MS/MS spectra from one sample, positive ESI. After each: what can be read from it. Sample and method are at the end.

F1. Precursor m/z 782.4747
81.070 55 C6H9+
87.044 199 C4H7O2+
89.060 999 C4H9O2+
99.081 164 C6H11O+
103.039 570 C4H7O3+
103.075 35
107.070 27
113.096 44 C7H13O+
117.091 17
121.086 16
131.070 80 C6H11O3+
133.086 794 C6H13O3+
143.107 52 C8H15O2+
147.065 55 C6H11O4+
163.097 21
175.097 31
177.112 208 C8H17O4+
187.133 26
191.092 26
195.123 26
207.123 18
221.138 29
231.159 40 C12H23O4+
235.118 25
239.149 41 C10H23O6+
275.186 22
283.175 30
765.450 22
Best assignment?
Likely formula C34H68O18 ([M+NH4]+, ion C34H72NO18+). RT = 364 s

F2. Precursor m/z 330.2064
79.054 19 C6H7+
84.081 120 C5H10N+
85.065 12 C5H9O+
91.054 14 C7H7+
93.070 13 C7H9+
102.091 244 C5H12NO+
105.070 39 C8H9+
107.049 27 C7H7O+
107.085 118 C8H11+
109.065 46 C7H9O+
121.101 41 C9H13+
123.080 13 C8H11O+
131.086 135 C10H11+ (loss of C10H17NO3)
132.093 11
135.080 247 C9H11O+ (loss of C11H17NO2)
149.096 201 C10H13O+ (loss of C10H15NO2)
150.104 13
156.175 11 C10H22N+ (loss of C10H6O3)
167.107 143 C10H15O2+ (loss of C10H13NO)
178.122 10 C11H16NO+ (loss of C9H12O2)
201.112 19
232.982 9
241.122 9
267.138 89 C18H19O2+ (loss of C2H9NO)
277.008 41
295.019 69
312.197 9
330.207 999 C20H28NO3+ (precursor)
Annotation?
Likely formula C20H27NO3 ([M+H]+, ion C20H28NO3+). RT = 365 s

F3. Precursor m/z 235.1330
93.070 227 C7H9+ (loss of C7H10O3)
105.070 204 C8H9+ (loss of C6H10O3)
107.086 432 C8H11+ (loss of C6H8O3)
109.065 430 C7H9O+ (loss of C7H10O2)
119.086 310 C9H11+ (loss of C5H8O3)
121.101 392 C9H13+ (loss of C5H6O3)
123.080 340 C8H11O+ (loss of C6H8O2)
133.101 290 C10H13+ (loss of C4H6O3)
135.080 686 C9H11O+ (loss of C5H8O2)
137.060 261 C8H9O2+ (loss of C6H10O)
145.101 232 C11H13+ (loss of C3H6O3)
147.117 275 C11H15+ (loss of C3H4O3)
149.096 371 C10H13O+ (loss of C4H6O2)
151.075 276 C9H11O2+ (loss of C5H8O)
157.101 200 C12H13+ (loss of C2H6O3)
159.117 313 C12H15+ (loss of C2H4O3)
163.075 362 C10H11O2+ (loss of C4H8O)
163.112 510 C11H15O+ (loss of C3H4O2)
165.091 257 C10H13O2+ (loss of C4H6O)
173.133 192 C13H17+ (loss of CH2O3)
175.076 192 C11H11O2+ (loss of C3H8O)
175.112 517 C12H15O+ (loss of C2H4O2)
175.148 198
189.127 206 C13H17O+ (loss of CH2O2)
193.122 264
217.123 520 C14H17O2+ (loss of H2O)
217.158 382
235.133 999 C14H19O3+ (precursor)
What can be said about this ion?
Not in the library, but it fragments like Eremofortin B (C=C(C)C1CC2(C)C(=CC1=O)C1OC1C(O)C2C) offset by -14.0157 = -CH2. Formula C14H18O3, [M+H]+. The formula is firmer than the structure. RT = 373 s

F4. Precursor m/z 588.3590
83.086 62 C6H11+
87.044 37
89.060 266 C4H9O2+
93.070 15
95.086 20
99.044 41 C5H7O2+
101.060 14
111.081 34
114.091 18
133.086 174 C6H13O3+
139.075 19
157.086 25
165.091 14
175.097 20
177.112 33
183.102 66 C10H15O3+
201.112 999 C10H17O4+
215.128 227 C11H19O4+
227.128 25
245.139 205 C12H21O5+
259.154 19
289.165 141 C14H25O6+
303.181 13
333.191 61
377.217 33
421.246 28
465.269 15
553.322 73 C26H49O12+ (loss of H2O + NH3)
What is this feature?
Likely formula C26H50O13 ([M+NH4]+, ion C26H54NO13+). RT = 377 s.
Possible structures for C26H50O13 [M+NH4]+ (probability): O=C(CCCCCCC(=O)OCCOCCOCCOCCOCCO)OCCOCCOCCOCCO (in silico), p=0.19 | not listed, p=0.81

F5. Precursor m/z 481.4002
81.070 59 C6H9+
84.081 53 C5H10N+
87.044 16
89.060 71
93.070 8
95.049 8
95.086 19 C7H11+
99.044 24 C5H7O2+
99.080 9
107.085 7
109.065 8
114.091 7
119.085 9
121.101 10
123.081 8
123.117 102 C9H15+
133.086 43
135.080 8
140.143 463 C9H18N+
145.102 7
149.096 8
159.117 8
173.096 8
177.112 9
203.107 7
342.264 112 C19H36NO4+ (loss of C9H17N)
464.375 8
481.401 999 C28H53N2O4+ (precursor)
Best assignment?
Likely formula C28H52N2O4 ([M+H]+, ion C28H53N2O4+). Class: Fatty Acyls. RT = 383 s.
Possible structures for C28H52N2O4 [M+H]+ (probability): Bis(2,2,6,6-tetramethyl-4-piperidyl)sebacate, CC1(C)CC(OC(=O)CCCCCCCCC(=O)OC2CC(C)(C)NC(C)(C)C2)CC(C)(C)N1, p=0.16 | CC1(C)CC(OC(=O)C(CCCCCCCC(=O)O)C2CC(C)(C)NC(C)(C)C2)CC(C)(C)N1, p=0.04 | bis(2,2,4,6-tetramethylpiperidin-4-yl) decanedioate, CC1CC(C)(OC(=O)CCCCCCCCC(=O)OC2(C)CC(C)NC(C)(C)C2)CC(C)(C)N1, p=0.03 | bis(2,2,6,6-tetramethylpiperidin-3-yl) decanedioate, CC1(C)CCC(OC(=O)CCCCCCCCC(=O)OC2CCC(C)(C)NC2(C)C)C(C)(C)N1, p=0.03 | not listed, p=0.74

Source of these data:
Source given for the study: environmental samples
Instrument: Q Exactive
Study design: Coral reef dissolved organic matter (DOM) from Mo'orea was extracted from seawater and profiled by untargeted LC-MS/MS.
Setting: coral reef, Mo'orea
Material: seawater DOM (PPL extract)
Method: Q Exactive LC-MS/MS, PPL extract
Project: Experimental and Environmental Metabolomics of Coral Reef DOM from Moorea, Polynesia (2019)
